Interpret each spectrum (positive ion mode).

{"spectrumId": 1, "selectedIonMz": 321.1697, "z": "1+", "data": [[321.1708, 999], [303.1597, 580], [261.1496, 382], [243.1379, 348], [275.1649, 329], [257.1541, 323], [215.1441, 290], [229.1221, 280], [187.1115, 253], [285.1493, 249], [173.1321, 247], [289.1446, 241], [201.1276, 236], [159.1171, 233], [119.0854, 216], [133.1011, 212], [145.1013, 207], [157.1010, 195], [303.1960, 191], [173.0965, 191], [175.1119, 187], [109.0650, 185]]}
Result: The ion is C18H25O5+. RT 482 s.
Peak assignments: 321.1708 C18H25O5+ precursor; 303.1597 C18H23O4+ (loss of H2O); 289.1446 C17H21O4+ (loss of CH4O); 285.1493 C18H21O3+ (loss of 2 H2O); 275.1649 C17H23O3+ (loss of CH2O2); 261.1496 C16H21O3+ (loss of C2H4O2); 257.1541 C17H21O2+ (loss of CH2O2 + H2O); 243.1379 C16H19O2+ (loss of C2H6O3); 229.1221 C15H17O2+ (loss of C3H8O3); 215.1441 C15H19O+ (loss of C3H6O4); 201.1276 C14H17O+ (loss of C4H8O4); 187.1115 C13H15O+ (loss of C5H10O4); 175.1119 C12H15O+ (loss of C6H10O4); 173.1321 C13H17+ (loss of C5H8O5); 173.0965 C12H13O+ (loss of C6H12O4); 159.1171 C12H15+ (loss of C6H10O5); 157.1010 C12H13+ (loss of C6H12O5); 145.1013 C11H13+ (loss of C7H12O5); 133.1011 C10H13+ (loss of C8H12O5); 119.0854 C9H11+; 109.0650 C7H9O+

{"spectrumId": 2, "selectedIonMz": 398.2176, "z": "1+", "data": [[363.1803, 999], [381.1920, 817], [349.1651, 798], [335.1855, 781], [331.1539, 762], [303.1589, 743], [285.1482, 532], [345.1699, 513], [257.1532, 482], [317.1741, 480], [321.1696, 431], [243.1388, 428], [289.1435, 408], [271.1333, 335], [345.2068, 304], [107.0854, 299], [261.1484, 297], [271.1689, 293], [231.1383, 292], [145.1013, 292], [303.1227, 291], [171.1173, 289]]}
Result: Likely formula C20H28O7 ([M+NH4]+, ion C20H32NO7+). RT 483 s.
Peak assignments: 381.1920 C20H29O7+ (loss of NH3); 363.1803 C20H27O6+ (loss of H2O + NH3); 349.1651 C19H25O6+ (loss of CH7NO); 345.1699 C20H25O5+ (loss of 2 H2O + NH3); 335.1855 C19H27O5+ (loss of CH5NO2); 331.1539 C19H23O5+ (loss of CH9NO2); 321.1696 C18H25O5+ (loss of C2H7NO2); 317.1741 C19H25O4+ (loss of CH7NO3); 303.1589 C18H23O4+ (loss of C2H9NO3); 303.1227 C17H19O5+ (loss of C3H13NO2); 289.1435 C17H21O4+ (loss of C3H11NO3); 285.1482 C18H21O3+ (loss of C2H11NO4); 271.1689 C18H23O2+ (loss of C2H9NO5); 271.1333 C17H19O3+ (loss of C3H13NO4); 261.1484 C16H21O3+ (loss of C4H11NO4); 257.1532 C17H21O2+ (loss of C3H11NO5); 231.1383 C15H19O2+ (loss of C5H13NO5); 171.1173 C13H15+; 145.1013 C11H13+; 107.0854 C8H11+

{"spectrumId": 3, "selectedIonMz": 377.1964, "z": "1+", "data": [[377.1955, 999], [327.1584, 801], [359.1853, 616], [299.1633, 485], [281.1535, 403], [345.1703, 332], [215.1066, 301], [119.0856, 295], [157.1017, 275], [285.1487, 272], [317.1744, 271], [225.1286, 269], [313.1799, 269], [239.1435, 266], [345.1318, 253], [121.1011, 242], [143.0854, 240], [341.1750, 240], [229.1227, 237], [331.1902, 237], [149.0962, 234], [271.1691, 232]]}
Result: The ion is C21H29O6+. RT 483 s.
Peak assignments: 377.1955 C21H29O6+ precursor; 359.1853 C21H27O5+ (loss of H2O); 345.1703 C20H25O5+ (loss of CH4O); 341.1750 C21H25O4+ (loss of 2 H2O); 331.1902 C20H27O4+ (loss of CH2O2); 327.1584 C20H23O4+ (loss of CH6O2); 317.1744 C19H25O4+ (loss of C2H4O2); 313.1799 C20H25O3+ (loss of CH2O2 + H2O); 299.1633 C19H23O3+ (loss of C2H6O3); 285.1487 C18H21O3+ (loss of C3H8O3); 281.1535 C19H21O2+ (loss of C2H8O4); 271.1691 C18H23O2+ (loss of C3H6O4); 239.1435 C17H19O+ (loss of C4H10O5); 229.1227 C15H17O2+ (loss of C6H12O4); 225.1286 C16H17O+ (loss of C5H12O5); 215.1066 C14H15O2+ (loss of C7H14O4); 157.1017 C12H13+; 149.0962 C10H13O+; 143.0854 C11H11+; 121.1011 C9H13+; 119.0856 C9H11+

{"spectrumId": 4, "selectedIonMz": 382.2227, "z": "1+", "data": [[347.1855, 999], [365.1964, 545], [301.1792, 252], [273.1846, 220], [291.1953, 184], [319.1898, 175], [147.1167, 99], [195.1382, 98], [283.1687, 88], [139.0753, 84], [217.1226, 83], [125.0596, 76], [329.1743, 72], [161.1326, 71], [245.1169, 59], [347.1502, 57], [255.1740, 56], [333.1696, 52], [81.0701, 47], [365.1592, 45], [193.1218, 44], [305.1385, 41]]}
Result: Likely formula C20H28O6 ([M+NH4]+, ion C20H32NO6+). RT 483 s.
Peak assignments: 365.1964 C20H29O6+ (loss of NH3); 347.1855 C20H27O5+ (loss of H2O + NH3); 333.1696 C19H25O5+ (loss of CH7NO); 329.1743 C20H25O4+ (loss of 2 H2O + NH3); 319.1898 C19H27O4+ (loss of CH5NO2); 305.1385 C17H21O5+ (loss of C3H11NO); 301.1792 C19H25O3+ (loss of CH7NO3); 291.1953 C18H27O3+ (loss of C2H5NO3); 283.1687 C19H23O2+ (loss of CH9NO4); 273.1846 C18H25O2+ (loss of C2H7NO4); 255.1740 C18H23O+ (loss of C2H9NO5); 217.1226 C14H17O2+ (loss of C6H15NO4); 195.1382 C12H19O2+ (loss of C8H13NO4); 193.1218 C12H17O2+ (loss of C8H15NO4); 161.1326 C12H17+; 147.1167 C11H15+; 139.0753 C8H11O2+; 125.0596 C7H9O2+; 81.0701 C6H9+

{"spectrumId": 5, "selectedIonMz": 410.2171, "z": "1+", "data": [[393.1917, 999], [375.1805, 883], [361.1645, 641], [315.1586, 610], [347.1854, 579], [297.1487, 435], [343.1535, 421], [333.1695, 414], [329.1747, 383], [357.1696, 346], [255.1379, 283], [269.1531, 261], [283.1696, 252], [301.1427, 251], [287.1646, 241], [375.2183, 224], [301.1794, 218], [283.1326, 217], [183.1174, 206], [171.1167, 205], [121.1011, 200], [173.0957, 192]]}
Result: Likely formula C21H28O7 ([M+NH4]+, ion C21H32NO7+). RT 483 s.
Peak assignments: 393.1917 C21H29O7+ (loss of NH3); 375.1805 C21H27O6+ (loss of H2O + NH3); 361.1645 C20H25O6+ (loss of CH7NO); 357.1696 C21H25O5+ (loss of 2 H2O + NH3); 347.1854 C20H27O5+ (loss of CH5NO2); 343.1535 C20H23O5+ (loss of CH9NO2); 333.1695 C19H25O5+ (loss of C2H7NO2); 329.1747 C20H25O4+ (loss of CH7NO3); 315.1586 C19H23O4+ (loss of C2H9NO3); 301.1794 C19H25O3+ (loss of C2H7NO4); 301.1427 C18H21O4+ (loss of C3H11NO3); 297.1487 C19H21O3+ (loss of C2H11NO4); 287.1646 C18H23O3+ (loss of C3H9NO4); 283.1696 C19H23O2+ (loss of C2H9NO5); 283.1326 C18H19O3+ (loss of C3H13NO4); 269.1531 C18H21O2+ (loss of C3H11NO5); 183.1174 C14H15+; 173.0957 C12H13O+; 171.1167 C13H15+; 121.1011 C9H13+

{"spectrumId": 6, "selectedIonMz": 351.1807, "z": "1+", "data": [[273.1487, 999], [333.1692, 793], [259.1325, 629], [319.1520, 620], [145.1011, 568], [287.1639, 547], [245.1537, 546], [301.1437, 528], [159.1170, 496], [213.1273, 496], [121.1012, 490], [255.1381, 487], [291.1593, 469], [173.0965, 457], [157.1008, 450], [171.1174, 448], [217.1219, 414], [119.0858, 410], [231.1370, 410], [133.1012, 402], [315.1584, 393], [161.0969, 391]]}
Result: The ion is C19H27O6+. RT 484 s.
Peak assignments: 333.1692 C19H25O5+ (loss of H2O); 315.1584 C19H23O4+ (loss of 2 H2O); 301.1437 C18H21O4+ (loss of CH6O2); 291.1593 C17H23O4+ (loss of C2H4O2); 287.1639 C18H23O3+ (loss of CH2O2 + H2O); 273.1487 C17H21O3+ (loss of C2H6O3); 259.1325 C16H19O3+ (loss of C3H8O3); 255.1381 C17H19O2+ (loss of C2H8O4); 245.1537 C16H21O2+ (loss of C3H6O4); 231.1370 C15H19O2+ (loss of C4H8O4); 217.1219 C14H17O2+ (loss of C5H10O4); 213.1273 C15H17O+ (loss of C4H10O5); 173.0965 C12H13O+ (loss of C7H14O5); 171.1174 C13H15+ (loss of C6H12O6); 161.0969 C11H13O+ (loss of C8H14O5); 159.1170 C12H15+ (loss of C7H12O6); 157.1008 C12H13+ (loss of C7H14O6); 145.1011 C11H13+; 133.1012 C10H13+; 121.1012 C9H13+; 119.0858 C9H11+

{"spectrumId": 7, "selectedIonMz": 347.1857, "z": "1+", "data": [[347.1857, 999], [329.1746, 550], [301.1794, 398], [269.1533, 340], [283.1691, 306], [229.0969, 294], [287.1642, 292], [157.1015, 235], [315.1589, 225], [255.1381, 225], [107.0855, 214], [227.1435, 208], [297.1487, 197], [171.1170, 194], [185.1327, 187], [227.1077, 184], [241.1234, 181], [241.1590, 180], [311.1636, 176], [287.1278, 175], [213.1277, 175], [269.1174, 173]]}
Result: The ion is C20H27O5+. RT 485 s.
Peak assignments: 347.1857 C20H27O5+ precursor; 329.1746 C20H25O4+ (loss of H2O); 315.1589 C19H23O4+ (loss of CH4O); 311.1636 C20H23O3+ (loss of 2 H2O); 301.1794 C19H25O3+ (loss of CH2O2); 297.1487 C19H21O3+ (loss of CH6O2); 287.1642 C18H23O3+ (loss of C2H4O2); 287.1278 C17H19O4+ (loss of C3H8O); 283.1691 C19H23O2+ (loss of CH2O2 + H2O); 269.1533 C18H21O2+ (loss of C2H6O3); 269.1174 C17H17O3+ (loss of C3H10O2); 255.1381 C17H19O2+ (loss of C3H8O3); 241.1590 C17H21O+ (loss of C3H6O4); 241.1234 C16H17O2+ (loss of C4H10O3); 227.1435 C16H19O+ (loss of C4H8O4); 227.1077 C15H15O2+ (loss of C5H12O3); 213.1277 C15H17O+ (loss of C5H10O4); 185.1327 C14H17+ (loss of C6H10O5); 171.1170 C13H15+ (loss of C7H12O5); 157.1015 C12H13+ (loss of C8H14O5); 107.0855 C8H11+

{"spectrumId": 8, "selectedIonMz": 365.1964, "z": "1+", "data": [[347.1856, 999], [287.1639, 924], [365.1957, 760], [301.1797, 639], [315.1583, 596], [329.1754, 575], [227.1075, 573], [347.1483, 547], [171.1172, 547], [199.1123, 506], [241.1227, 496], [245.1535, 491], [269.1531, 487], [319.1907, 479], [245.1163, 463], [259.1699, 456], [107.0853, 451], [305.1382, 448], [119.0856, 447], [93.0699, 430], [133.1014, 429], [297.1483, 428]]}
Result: The ion is C20H29O6+. RT 486 s.
Peak assignments: 365.1957 C20H29O6+ precursor; 347.1856 C20H27O5+ (loss of H2O); 329.1754 C20H25O4+ (loss of 2 H2O); 319.1907 C19H27O4+ (loss of CH2O2); 315.1583 C19H23O4+ (loss of CH6O2); 305.1382 C17H21O5+ (loss of C3H8O); 301.1797 C19H25O3+ (loss of CH2O2 + H2O); 297.1483 C19H21O3+ (loss of CH8O3); 287.1639 C18H23O3+ (loss of C2H6O3); 269.1531 C18H21O2+ (loss of C2H8O4); 259.1699 C17H23O2+ (loss of C3H6O4); 245.1535 C16H21O2+ (loss of C4H8O4); 245.1163 C15H17O3+ (loss of C5H12O3); 199.1123 C14H15O+ (loss of C6H14O5); 171.1172 C13H15+ (loss of C7H14O6); 133.1014 C10H13+; 119.0856 C9H11+; 107.0853 C8H11+; 93.0699 C7H9+

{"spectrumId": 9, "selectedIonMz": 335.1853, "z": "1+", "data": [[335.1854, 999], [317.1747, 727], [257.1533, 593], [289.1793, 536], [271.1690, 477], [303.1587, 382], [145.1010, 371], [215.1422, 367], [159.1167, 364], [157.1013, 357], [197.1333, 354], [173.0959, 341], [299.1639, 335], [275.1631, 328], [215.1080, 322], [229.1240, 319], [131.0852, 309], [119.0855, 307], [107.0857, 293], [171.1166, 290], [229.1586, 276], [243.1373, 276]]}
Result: The ion is C19H27O5+. RT 487 s.
Peak assignments: 335.1854 C19H27O5+ precursor; 317.1747 C19H25O4+ (loss of H2O); 303.1587 C18H23O4+ (loss of CH4O); 299.1639 C19H23O3+ (loss of 2 H2O); 289.1793 C18H25O3+ (loss of CH2O2); 275.1631 C17H23O3+ (loss of C2H4O2); 271.1690 C18H23O2+ (loss of CH2O2 + H2O); 257.1533 C17H21O2+ (loss of C2H6O3); 243.1373 C16H19O2+ (loss of C3H8O3); 229.1586 C16H21O+ (loss of C3H6O4); 215.1422 C15H19O+ (loss of C4H8O4); 197.1333 C15H17+ (loss of C4H10O5); 173.0959 C12H13O+ (loss of C7H14O4); 171.1166 C13H15+ (loss of C6H12O5); 159.1167 C12H15+ (loss of C7H12O5); 157.1013 C12H13+ (loss of C7H14O5); 145.1010 C11H13+ (loss of C8H14O5); 131.0852 C10H11+; 119.0855 C9H11+; 107.0857 C8H11+

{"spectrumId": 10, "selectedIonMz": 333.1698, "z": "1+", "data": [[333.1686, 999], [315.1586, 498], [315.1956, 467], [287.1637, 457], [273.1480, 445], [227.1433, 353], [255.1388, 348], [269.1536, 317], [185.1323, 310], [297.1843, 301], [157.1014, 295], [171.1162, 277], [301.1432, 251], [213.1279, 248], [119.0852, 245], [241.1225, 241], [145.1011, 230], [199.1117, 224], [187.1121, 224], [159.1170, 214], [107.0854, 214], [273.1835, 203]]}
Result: The ion is C19H25O5+. RT 488 s.
Peak assignments: 333.1686 C19H25O5+ precursor; 315.1586 C19H23O4+ (loss of H2O); 301.1432 C18H21O4+ (loss of CH4O); 287.1637 C18H23O3+ (loss of CH2O2); 273.1480 C17H21O3+ (loss of C2H4O2); 269.1536 C18H21O2+ (loss of CH2O2 + H2O); 255.1388 C17H19O2+ (loss of C2H6O3); 241.1225 C16H17O2+ (loss of C3H8O3); 227.1433 C16H19O+ (loss of C3H6O4); 213.1279 C15H17O+ (loss of C4H8O4); 199.1117 C14H15O+ (loss of C5H10O4); 187.1121 C13H15O+ (loss of C6H10O4); 185.1323 C14H17+ (loss of C5H8O5); 171.1162 C13H15+ (loss of C6H10O5); 159.1170 C12H15+ (loss of C7H10O5); 157.1014 C12H13+ (loss of C7H12O5); 145.1011 C11H13+ (loss of C8H12O5); 119.0852 C9H11+; 107.0854 C8H11+

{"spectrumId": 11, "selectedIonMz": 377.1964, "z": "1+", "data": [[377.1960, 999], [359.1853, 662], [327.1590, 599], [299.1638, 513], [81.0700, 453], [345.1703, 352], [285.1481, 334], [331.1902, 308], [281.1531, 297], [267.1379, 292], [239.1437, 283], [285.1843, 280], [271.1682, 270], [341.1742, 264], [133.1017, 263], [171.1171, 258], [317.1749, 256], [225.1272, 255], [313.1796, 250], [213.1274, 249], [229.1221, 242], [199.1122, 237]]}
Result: Likely formula C21H28O6 ([M+H]+, ion C21H29O6+). RT 489 s.
Peak assignments: 377.1960 C21H29O6+ precursor; 359.1853 C21H27O5+ (loss of H2O); 345.1703 C20H25O5+ (loss of CH4O); 341.1742 C21H25O4+ (loss of 2 H2O); 331.1902 C20H27O4+ (loss of CH2O2); 327.1590 C20H23O4+ (loss of CH6O2); 317.1749 C19H25O4+ (loss of C2H4O2); 313.1796 C20H25O3+ (loss of CH2O2 + H2O); 299.1638 C19H23O3+ (loss of C2H6O3); 285.1843 C19H25O2+ (loss of C2H4O4); 285.1481 C18H21O3+ (loss of C3H8O3); 281.1531 C19H21O2+ (loss of C2H8O4); 271.1682 C18H23O2+ (loss of C3H6O4); 267.1379 C18H19O2+ (loss of C3H10O4); 239.1437 C17H19O+ (loss of C4H10O5); 229.1221 C15H17O2+ (loss of C6H12O4); 225.1272 C16H17O+ (loss of C5H12O5); 213.1274 C15H17O+ (loss of C6H12O5); 199.1122 C14H15O+ (loss of C7H14O5); 171.1171 C13H15+; 133.1017 C10H13+; 81.0700 C6H9+

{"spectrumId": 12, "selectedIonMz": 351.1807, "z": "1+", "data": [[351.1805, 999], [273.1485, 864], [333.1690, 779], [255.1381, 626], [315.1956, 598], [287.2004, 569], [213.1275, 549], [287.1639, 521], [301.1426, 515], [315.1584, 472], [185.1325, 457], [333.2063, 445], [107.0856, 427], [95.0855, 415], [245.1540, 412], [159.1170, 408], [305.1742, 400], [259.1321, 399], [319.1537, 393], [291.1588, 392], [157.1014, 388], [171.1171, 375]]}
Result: Likely formula C19H26O6 ([M+H]+, ion C19H27O6+). RT 490 s.
Peak assignments: 351.1805 C19H27O6+ precursor; 333.1690 C19H25O5+ (loss of H2O); 319.1537 C18H23O5+ (loss of CH4O); 315.1584 C19H23O4+ (loss of 2 H2O); 305.1742 C18H25O4+ (loss of CH2O2); 301.1426 C18H21O4+ (loss of CH6O2); 291.1588 C17H23O4+ (loss of C2H4O2); 287.1639 C18H23O3+ (loss of CH2O2 + H2O); 273.1485 C17H21O3+ (loss of C2H6O3); 259.1321 C16H19O3+ (loss of C3H8O3); 255.1381 C17H19O2+ (loss of C2H8O4); 245.1540 C16H21O2+ (loss of C3H6O4); 213.1275 C15H17O+ (loss of C4H10O5); 185.1325 C14H17+ (loss of C5H10O6); 171.1171 C13H15+ (loss of C6H12O6); 159.1170 C12H15+ (loss of C7H12O6); 157.1014 C12H13+ (loss of C7H14O6); 107.0856 C8H11+; 95.0855 C7H11+

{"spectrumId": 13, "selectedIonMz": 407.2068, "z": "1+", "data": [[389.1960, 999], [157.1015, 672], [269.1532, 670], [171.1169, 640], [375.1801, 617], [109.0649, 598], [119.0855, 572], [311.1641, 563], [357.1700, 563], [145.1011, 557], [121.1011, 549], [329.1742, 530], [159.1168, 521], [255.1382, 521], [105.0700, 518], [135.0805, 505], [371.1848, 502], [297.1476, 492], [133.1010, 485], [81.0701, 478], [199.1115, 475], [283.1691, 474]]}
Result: Likely formula C22H30O7 ([M+H]+, ion C22H31O7+). RT 490 s.
Peak assignments: 389.1960 C22H29O6+ (loss of H2O); 375.1801 C21H27O6+ (loss of CH4O); 371.1848 C22H27O5+ (loss of 2 H2O); 357.1700 C21H25O5+ (loss of CH6O2); 329.1742 C20H25O4+ (loss of C2H6O3); 311.1641 C20H23O3+ (loss of C2H8O4); 297.1476 C19H21O3+ (loss of C3H10O4); 283.1691 C19H23O2+ (loss of C3H8O5); 269.1532 C18H21O2+ (loss of C4H10O5); 255.1382 C17H19O2+ (loss of C5H12O5); 199.1115 C14H15O+; 171.1169 C13H15+; 159.1168 C12H15+; 157.1015 C12H13+; 145.1011 C11H13+; 135.0805 C9H11O+; 133.1010 C10H13+; 121.1011 C9H13+; 119.0855 C9H11+; 109.0649 C7H9O+; 105.0700 C8H9+; 81.0701 C6H9+

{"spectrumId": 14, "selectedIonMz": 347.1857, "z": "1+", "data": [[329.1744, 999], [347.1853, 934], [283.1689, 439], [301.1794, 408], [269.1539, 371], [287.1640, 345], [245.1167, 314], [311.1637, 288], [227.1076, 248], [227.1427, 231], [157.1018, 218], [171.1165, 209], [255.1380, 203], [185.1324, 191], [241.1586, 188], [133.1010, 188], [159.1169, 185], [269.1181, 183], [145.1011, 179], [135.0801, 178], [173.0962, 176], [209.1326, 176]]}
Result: The ion is C20H27O5+. RT 491 s.
Peak assignments: 347.1853 C20H27O5+ precursor; 329.1744 C20H25O4+ (loss of H2O); 311.1637 C20H23O3+ (loss of 2 H2O); 301.1794 C19H25O3+ (loss of CH2O2); 287.1640 C18H23O3+ (loss of C2H4O2); 283.1689 C19H23O2+ (loss of CH2O2 + H2O); 269.1539 C18H21O2+ (loss of C2H6O3); 269.1181 C17H17O3+ (loss of C3H10O2); 255.1380 C17H19O2+ (loss of C3H8O3); 245.1167 C15H17O3+ (loss of C5H10O2); 241.1586 C17H21O+ (loss of C3H6O4); 227.1427 C16H19O+ (loss of C4H8O4); 227.1076 C15H15O2+ (loss of C5H12O3); 209.1326 C16H17+ (loss of C4H10O5); 185.1324 C14H17+ (loss of C6H10O5); 173.0962 C12H13O+ (loss of C8H14O4); 171.1165 C13H15+ (loss of C7H12O5); 159.1169 C12H15+ (loss of C8H12O5); 157.1018 C12H13+ (loss of C8H14O5); 145.1011 C11H13+; 135.0801 C9H11O+; 133.1010 C10H13+

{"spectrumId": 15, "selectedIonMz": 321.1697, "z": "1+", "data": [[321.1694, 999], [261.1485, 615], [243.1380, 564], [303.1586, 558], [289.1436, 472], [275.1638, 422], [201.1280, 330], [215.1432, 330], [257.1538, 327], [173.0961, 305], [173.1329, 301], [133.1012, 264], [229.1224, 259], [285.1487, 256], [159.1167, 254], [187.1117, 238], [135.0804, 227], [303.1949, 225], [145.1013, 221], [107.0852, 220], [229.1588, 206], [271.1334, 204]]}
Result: Likely formula C18H24O5 ([M+H]+, ion C18H25O5+). RT 493 s.
Peak assignments: 321.1694 C18H25O5+ precursor; 303.1586 C18H23O4+ (loss of H2O); 289.1436 C17H21O4+ (loss of CH4O); 285.1487 C18H21O3+ (loss of 2 H2O); 275.1638 C17H23O3+ (loss of CH2O2); 271.1334 C17H19O3+ (loss of CH6O2); 261.1485 C16H21O3+ (loss of C2H4O2); 257.1538 C17H21O2+ (loss of CH2O2 + H2O); 243.1380 C16H19O2+ (loss of C2H6O3); 229.1588 C16H21O+ (loss of C2H4O4); 229.1224 C15H17O2+ (loss of C3H8O3); 215.1432 C15H19O+ (loss of C3H6O4); 201.1280 C14H17O+ (loss of C4H8O4); 187.1117 C13H15O+ (loss of C5H10O4); 173.1329 C13H17+ (loss of C5H8O5); 173.0961 C12H13O+ (loss of C6H12O4); 159.1167 C12H15+ (loss of C6H10O5); 145.1013 C11H13+ (loss of C7H12O5); 135.0804 C9H11O+ (loss of C9H14O4); 133.1012 C10H13+ (loss of C8H12O5); 107.0852 C8H11+

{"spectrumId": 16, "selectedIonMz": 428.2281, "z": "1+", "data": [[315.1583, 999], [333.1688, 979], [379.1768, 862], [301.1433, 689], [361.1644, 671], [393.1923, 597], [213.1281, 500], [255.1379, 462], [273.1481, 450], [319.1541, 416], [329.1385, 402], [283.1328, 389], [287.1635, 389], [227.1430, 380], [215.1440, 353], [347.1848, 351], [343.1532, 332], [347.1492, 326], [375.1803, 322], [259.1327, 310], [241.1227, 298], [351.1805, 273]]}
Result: Likely formula C21H30O8 ([M+NH4]+, ion C21H34NO8+). RT 495 s.
Peak assignments: 393.1923 C21H29O7+ (loss of H2O + NH3); 379.1768 C20H27O7+ (loss of CH7NO); 375.1803 C21H27O6+ (loss of 2 H2O + NH3); 361.1644 C20H25O6+ (loss of CH9NO2); 351.1805 C19H27O6+ (loss of C2H7NO2); 347.1848 C20H27O5+ (loss of CH7NO3); 347.1492 C19H23O6+ (loss of C2H11NO2); 343.1532 C20H23O5+ (loss of CH11NO3); 333.1688 C19H25O5+ (loss of C2H9NO3); 329.1385 C19H21O5+ (loss of C2H13NO3); 319.1541 C18H23O5+ (loss of C3H11NO3); 315.1583 C19H23O4+ (loss of C2H11NO4); 301.1433 C18H21O4+ (loss of C3H13NO4); 287.1635 C18H23O3+ (loss of C3H11NO5); 283.1328 C18H19O3+ (loss of C3H15NO5); 227.1430 C16H19O+; 215.1440 C15H19O+; 213.1281 C15H17O+

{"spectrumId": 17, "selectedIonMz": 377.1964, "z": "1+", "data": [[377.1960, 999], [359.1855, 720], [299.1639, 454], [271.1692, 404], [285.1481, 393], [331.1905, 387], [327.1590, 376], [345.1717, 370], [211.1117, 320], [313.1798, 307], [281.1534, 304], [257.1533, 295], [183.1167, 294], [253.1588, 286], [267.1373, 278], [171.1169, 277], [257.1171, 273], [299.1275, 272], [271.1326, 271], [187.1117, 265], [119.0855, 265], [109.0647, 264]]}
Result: The ion is C21H29O6+. Likely class: Prenol lipids. RT 495 s.
Peak assignments: 377.1960 C21H29O6+ precursor; 359.1855 C21H27O5+ (loss of H2O); 331.1905 C20H27O4+ (loss of CH2O2); 327.1590 C20H23O4+ (loss of CH6O2); 313.1798 C20H25O3+ (loss of CH2O2 + H2O); 299.1639 C19H23O3+ (loss of C2H6O3); 299.1275 C18H19O4+ (loss of C3H10O2); 285.1481 C18H21O3+ (loss of C3H8O3); 281.1534 C19H21O2+ (loss of C2H8O4); 271.1692 C18H23O2+ (loss of C3H6O4); 271.1326 C17H19O3+ (loss of C4H10O3); 267.1373 C18H19O2+ (loss of C3H10O4); 257.1533 C17H21O2+ (loss of C4H8O4); 257.1171 C16H17O3+ (loss of C5H12O3); 253.1588 C18H21O+ (loss of C3H8O5); 211.1117 C15H15O+ (loss of C6H14O5); 187.1117 C13H15O+ (loss of C8H14O5); 183.1167 C14H15+ (loss of C7H14O6); 171.1169 C13H15+; 119.0855 C9H11+; 109.0647 C7H9O+

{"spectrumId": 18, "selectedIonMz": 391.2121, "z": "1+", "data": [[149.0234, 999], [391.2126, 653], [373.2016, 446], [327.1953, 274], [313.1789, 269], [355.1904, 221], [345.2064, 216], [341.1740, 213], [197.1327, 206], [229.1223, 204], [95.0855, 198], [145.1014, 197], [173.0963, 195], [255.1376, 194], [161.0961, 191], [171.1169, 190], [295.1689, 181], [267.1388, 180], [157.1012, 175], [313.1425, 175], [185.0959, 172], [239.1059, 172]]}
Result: The ion is C22H31O6+. Likely class: Prenol lipids. RT 495 s.
Peak assignments: 391.2126 C22H31O6+ precursor; 373.2016 C22H29O5+ (loss of H2O); 355.1904 C22H27O4+ (loss of 2 H2O); 345.2064 C21H29O4+ (loss of CH2O2); 341.1740 C21H25O4+ (loss of CH6O2); 327.1953 C21H27O3+ (loss of CH2O2 + H2O); 313.1789 C20H25O3+ (loss of C2H6O3); 313.1425 C19H21O4+ (loss of C3H10O2); 295.1689 C20H23O2+ (loss of C2H8O4); 255.1376 C17H19O2+ (loss of C5H12O4); 229.1223 C15H17O2+ (loss of C7H14O4); 197.1327 C15H17+ (loss of C7H14O6); 185.0959 C13H13O+; 173.0963 C12H13O+; 171.1169 C13H15+; 161.0961 C11H13O+; 157.1012 C12H13+; 149.0234 C8H5O3+; 145.1014 C11H13+; 95.0855 C7H11+

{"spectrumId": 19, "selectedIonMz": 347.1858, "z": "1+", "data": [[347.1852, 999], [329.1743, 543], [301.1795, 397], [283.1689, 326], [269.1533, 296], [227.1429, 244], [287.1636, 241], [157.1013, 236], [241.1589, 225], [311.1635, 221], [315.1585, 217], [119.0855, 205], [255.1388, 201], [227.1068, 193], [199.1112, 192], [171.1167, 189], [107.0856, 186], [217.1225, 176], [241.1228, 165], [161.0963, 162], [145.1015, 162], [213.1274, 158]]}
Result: The ion is C20H27O5+. RT 497 s.
Peak assignments: 347.1852 C20H27O5+ precursor; 329.1743 C20H25O4+ (loss of H2O); 315.1585 C19H23O4+ (loss of CH4O); 311.1635 C20H23O3+ (loss of 2 H2O); 301.1795 C19H25O3+ (loss of CH2O2); 287.1636 C18H23O3+ (loss of C2H4O2); 283.1689 C19H23O2+ (loss of CH2O2 + H2O); 269.1533 C18H21O2+ (loss of C2H6O3); 255.1388 C17H19O2+ (loss of C3H8O3); 241.1589 C17H21O+ (loss of C3H6O4); 241.1228 C16H17O2+ (loss of C4H10O3); 227.1429 C16H19O+ (loss of C4H8O4); 227.1068 C15H15O2+ (loss of C5H12O3); 217.1225 C14H17O2+ (loss of C6H10O3); 213.1274 C15H17O+ (loss of C5H10O4); 199.1112 C14H15O+ (loss of C6H12O4); 171.1167 C13H15+ (loss of C7H12O5); 161.0963 C11H13O+ (loss of C9H14O4); 157.1013 C12H13+ (loss of C8H14O5); 145.1015 C11H13+; 119.0855 C9H11+; 107.0856 C8H11+

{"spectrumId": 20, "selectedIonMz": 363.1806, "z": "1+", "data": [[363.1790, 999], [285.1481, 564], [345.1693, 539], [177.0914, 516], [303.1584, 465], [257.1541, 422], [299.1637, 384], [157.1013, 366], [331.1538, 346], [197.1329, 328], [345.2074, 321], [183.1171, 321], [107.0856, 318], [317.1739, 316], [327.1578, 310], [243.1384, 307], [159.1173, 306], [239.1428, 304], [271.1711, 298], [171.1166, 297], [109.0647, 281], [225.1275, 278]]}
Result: The ion is C20H27O6+. RT 497 s.
Peak assignments: 363.1790 C20H27O6+ precursor; 345.1693 C20H25O5+ (loss of H2O); 331.1538 C19H23O5+ (loss of CH4O); 327.1578 C20H23O4+ (loss of 2 H2O); 317.1739 C19H25O4+ (loss of CH2O2); 303.1584 C18H23O4+ (loss of C2H4O2); 299.1637 C19H23O3+ (loss of CH2O2 + H2O); 285.1481 C18H21O3+ (loss of C2H6O3); 257.1541 C17H21O2+ (loss of C3H6O4); 243.1384 C16H19O2+ (loss of C4H8O4); 239.1428 C17H19O+ (loss of C3H8O5); 225.1275 C16H17O+ (loss of C4H10O5); 197.1329 C15H17+ (loss of C5H10O6); 183.1171 C14H15+ (loss of C6H12O6); 177.0914 C11H13O2+ (loss of C9H14O4); 171.1166 C13H15+ (loss of C7H12O6); 159.1173 C12H15+; 157.1013 C12H13+; 109.0647 C7H9O+; 107.0856 C8H11+

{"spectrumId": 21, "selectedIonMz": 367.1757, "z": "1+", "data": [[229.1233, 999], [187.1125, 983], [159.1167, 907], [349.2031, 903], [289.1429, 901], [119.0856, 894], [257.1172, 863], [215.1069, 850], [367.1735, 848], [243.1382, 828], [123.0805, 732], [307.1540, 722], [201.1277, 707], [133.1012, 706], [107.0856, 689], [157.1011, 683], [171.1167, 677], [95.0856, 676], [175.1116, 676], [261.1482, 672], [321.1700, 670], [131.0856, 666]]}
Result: The ion is C19H27O7+. RT 498 s.
Peak assignments: 367.1735 C19H27O7+ precursor; 321.1700 C18H25O5+ (loss of CH2O2); 307.1540 C17H23O5+ (loss of C2H4O2); 289.1429 C17H21O4+ (loss of C2H6O3); 261.1482 C16H21O3+ (loss of C3H6O4); 257.1172 C16H17O3+ (loss of C3H10O4); 243.1382 C16H19O2+ (loss of C3H8O5); 229.1233 C15H17O2+ (loss of C4H10O5); 215.1069 C14H15O2+ (loss of C5H12O5); 201.1277 C14H17O+ (loss of C5H10O6); 187.1125 C13H15O+ (loss of C6H12O6); 175.1116 C12H15O+ (loss of C7H12O6); 171.1167 C13H15+ (loss of C6H12O7); 159.1167 C12H15+; 157.1011 C12H13+; 133.1012 C10H13+; 131.0856 C10H11+; 123.0805 C8H11O+; 119.0856 C9H11+; 107.0856 C8H11+; 95.0856 C7H11+

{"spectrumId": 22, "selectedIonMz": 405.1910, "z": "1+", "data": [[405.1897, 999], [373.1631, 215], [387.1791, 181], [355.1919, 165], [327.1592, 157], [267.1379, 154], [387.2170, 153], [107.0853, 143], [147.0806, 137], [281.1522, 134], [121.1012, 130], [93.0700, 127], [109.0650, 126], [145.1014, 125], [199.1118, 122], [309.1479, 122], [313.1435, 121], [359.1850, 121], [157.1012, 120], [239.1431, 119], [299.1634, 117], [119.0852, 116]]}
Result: Likely formula C22H28O7 ([M+H]+, ion C22H29O7+). RT 499 s.
Peak assignments: 405.1897 C22H29O7+ precursor; 387.1791 C22H27O6+ (loss of H2O); 373.1631 C21H25O6+ (loss of CH4O); 359.1850 C21H27O5+ (loss of CH2O2); 327.1592 C20H23O4+ (loss of C2H6O3); 313.1435 C19H21O4+ (loss of C3H8O3); 309.1479 C20H21O3+ (loss of C2H8O4); 299.1634 C19H23O3+ (loss of C3H6O4); 267.1379 C18H19O2+ (loss of C4H10O5); 239.1431 C17H19O+ (loss of C5H10O6); 199.1118 C14H15O+; 157.1012 C12H13+; 147.0806 C10H11O+; 145.1014 C11H13+; 121.1012 C9H13+; 119.0852 C9H11+; 109.0650 C7H9O+; 107.0853 C8H11+; 93.0700 C7H9+

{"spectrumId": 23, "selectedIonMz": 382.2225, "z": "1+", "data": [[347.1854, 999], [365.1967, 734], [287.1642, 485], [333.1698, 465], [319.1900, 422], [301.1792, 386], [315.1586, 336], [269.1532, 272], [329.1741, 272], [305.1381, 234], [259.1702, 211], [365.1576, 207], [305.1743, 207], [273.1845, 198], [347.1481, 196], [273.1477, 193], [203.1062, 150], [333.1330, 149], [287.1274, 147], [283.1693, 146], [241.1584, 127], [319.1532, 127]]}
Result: Likely formula C20H28O6 ([M+NH4]+, ion C20H32NO6+). RT 500 s.
Peak assignments: 365.1967 C20H29O6+ (loss of NH3); 347.1854 C20H27O5+ (loss of H2O + NH3); 333.1698 C19H25O5+ (loss of CH7NO); 329.1741 C20H25O4+ (loss of 2 H2O + NH3); 319.1900 C19H27O4+ (loss of CH5NO2); 319.1532 C18H23O5+ (loss of C2H9NO); 315.1586 C19H23O4+ (loss of CH9NO2); 305.1743 C18H25O4+ (loss of C2H7NO2); 305.1381 C17H21O5+ (loss of C3H11NO); 301.1792 C19H25O3+ (loss of CH7NO3); 287.1642 C18H23O3+ (loss of C2H9NO3); 287.1274 C17H19O4+ (loss of C3H13NO2); 283.1693 C19H23O2+ (loss of CH9NO4); 273.1845 C18H25O2+ (loss of C2H7NO4); 273.1477 C17H21O3+ (loss of C3H11NO3); 269.1532 C18H21O2+ (loss of C2H11NO4); 259.1702 C17H23O2+ (loss of C3H9NO4); 241.1584 C17H21O+ (loss of C3H11NO5); 203.1062 C13H15O2+ (loss of C7H17NO4)

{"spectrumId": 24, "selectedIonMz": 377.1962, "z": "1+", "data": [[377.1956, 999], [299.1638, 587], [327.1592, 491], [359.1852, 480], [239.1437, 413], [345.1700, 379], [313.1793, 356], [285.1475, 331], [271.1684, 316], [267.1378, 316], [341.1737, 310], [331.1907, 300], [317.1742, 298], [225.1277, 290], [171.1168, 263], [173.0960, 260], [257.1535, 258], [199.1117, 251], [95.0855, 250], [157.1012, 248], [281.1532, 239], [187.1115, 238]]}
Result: The ion is C21H29O6+. RT 501 s.
Peak assignments: 377.1956 C21H29O6+ precursor; 359.1852 C21H27O5+ (loss of H2O); 345.1700 C20H25O5+ (loss of CH4O); 341.1737 C21H25O4+ (loss of 2 H2O); 331.1907 C20H27O4+ (loss of CH2O2); 327.1592 C20H23O4+ (loss of CH6O2); 317.1742 C19H25O4+ (loss of C2H4O2); 313.1793 C20H25O3+ (loss of CH2O2 + H2O); 299.1638 C19H23O3+ (loss of C2H6O3); 285.1475 C18H21O3+ (loss of C3H8O3); 281.1532 C19H21O2+ (loss of C2H8O4); 271.1684 C18H23O2+ (loss of C3H6O4); 267.1378 C18H19O2+ (loss of C3H10O4); 257.1535 C17H21O2+ (loss of C4H8O4); 239.1437 C17H19O+ (loss of C4H10O5); 225.1277 C16H17O+ (loss of C5H12O5); 199.1117 C14H15O+ (loss of C7H14O5); 187.1115 C13H15O+ (loss of C8H14O5); 173.0960 C12H13O+; 171.1168 C13H15+; 157.1012 C12H13+; 95.0855 C7H11+

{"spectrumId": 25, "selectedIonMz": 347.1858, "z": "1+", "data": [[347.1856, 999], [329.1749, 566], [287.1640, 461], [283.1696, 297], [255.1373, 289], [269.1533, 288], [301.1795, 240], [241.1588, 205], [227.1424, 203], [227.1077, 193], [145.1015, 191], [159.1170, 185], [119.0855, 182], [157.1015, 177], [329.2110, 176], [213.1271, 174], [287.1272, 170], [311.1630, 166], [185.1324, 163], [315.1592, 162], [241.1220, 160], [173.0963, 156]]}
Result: The ion is C20H27O5+. RT 503 s.
Peak assignments: 347.1856 C20H27O5+ precursor; 329.1749 C20H25O4+ (loss of H2O); 315.1592 C19H23O4+ (loss of CH4O); 311.1630 C20H23O3+ (loss of 2 H2O); 301.1795 C19H25O3+ (loss of CH2O2); 287.1640 C18H23O3+ (loss of C2H4O2); 287.1272 C17H19O4+ (loss of C3H8O); 283.1696 C19H23O2+ (loss of CH2O2 + H2O); 269.1533 C18H21O2+ (loss of C2H6O3); 255.1373 C17H19O2+ (loss of C3H8O3); 241.1588 C17H21O+ (loss of C3H6O4); 241.1220 C16H17O2+ (loss of C4H10O3); 227.1424 C16H19O+ (loss of C4H8O4); 227.1077 C15H15O2+ (loss of C5H12O3); 213.1271 C15H17O+ (loss of C5H10O4); 185.1324 C14H17+ (loss of C6H10O5); 173.0963 C12H13O+ (loss of C8H14O4); 159.1170 C12H15+ (loss of C8H12O5); 157.1015 C12H13+ (loss of C8H14O5); 145.1015 C11H13+; 119.0855 C9H11+

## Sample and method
Source given for the study: environmental samples
Instrument: Q Exactive
Run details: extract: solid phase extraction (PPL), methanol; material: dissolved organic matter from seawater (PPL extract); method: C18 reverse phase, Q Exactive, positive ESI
Data set: Lab ETNP 2017 and 2018
Keywords: DOM, marine metabolomes
